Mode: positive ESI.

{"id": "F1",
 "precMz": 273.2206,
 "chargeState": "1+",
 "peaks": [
  {"mz": 107.085, "intensity": 1996, "assignment": "C8H11+"},
  {"mz": 111.080, "intensity": 1757, "assignment": "C7H11O+"},
  {"mz": 128.060, "intensity": 1345},
  {"mz": 133.101, "intensity": 1881, "assignment": "C10H13+"},
  {"mz": 135.079, "intensity": 1608, "assignment": "C9H11O+"},
  {"mz": 145.100, "intensity": 3352, "assignment": "C11H13+"},
  {"mz": 149.101, "intensity": 1482},
  {"mz": 159.115, "intensity": 2656},
  {"mz": 161.093, "intensity": 1539},
  {"mz": 163.109, "intensity": 1893},
  {"mz": 163.150, "intensity": 1562, "assignment": "C12H19+"},
  {"mz": 185.133, "intensity": 1323, "assignment": "C14H17+"},
  {"mz": 188.119, "intensity": 4619},
  {"mz": 189.164, "intensity": 2120, "assignment": "C14H21+"},
  {"mz": 201.162, "intensity": 2976, "assignment": "C15H21+"},
  {"mz": 258.196, "intensity": 7881},
  {"mz": 271.275, "intensity": 2155},
  {"mz": 273.221, "intensity": 10000, "assignment": "C19H29O+ (precursor)"}
]}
Ion formula C19H29O+; adduct and structure open. Estimated probability 0.91. Retention time: 660 s.

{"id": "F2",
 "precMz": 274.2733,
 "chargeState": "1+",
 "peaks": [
  {"mz": 78.970, "intensity": 336},
  {"mz": 88.078, "intensity": 341},
  {"mz": 99.986, "intensity": 400},
  {"mz": 106.086, "intensity": 1054, "assignment": "C4H12NO2+"},
  {"mz": 107.118, "intensity": 471},
  {"mz": 109.025, "intensity": 330},
  {"mz": 119.000, "intensity": 395},
  {"mz": 132.069, "intensity": 412},
  {"mz": 142.945, "intensity": 353},
  {"mz": 195.167, "intensity": 365},
  {"mz": 203.108, "intensity": 412},
  {"mz": 212.238, "intensity": 754, "assignment": "C14H30N+"},
  {"mz": 229.114, "intensity": 348},
  {"mz": 230.246, "intensity": 336, "assignment": "C14H32NO+"},
  {"mz": 231.794, "intensity": 406},
  {"mz": 256.261, "intensity": 4434, "assignment": "C16H34NO+"},
  {"mz": 257.272, "intensity": 707},
  {"mz": 274.273, "intensity": 10000, "assignment": "C16H36NO2+ (precursor)"}
]}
Ion formula C16H36NO2+; adduct and structure open. Estimated probability 0.92. Retention time: 599 s.
Possible structures (probability): Palmitic acid, CCCCCCCCCCCCCCCC(=O)O as [M+NH4]+: 0.17; Lauryldiethanolamine, CCCCCCCCCCCCN(CCO)CCO as [M+H]+: 0.04; something else: 0.79

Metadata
MS platform: maXis
Run type: blank
Title: Cave Bacteria Metabolic Profiling
Accession: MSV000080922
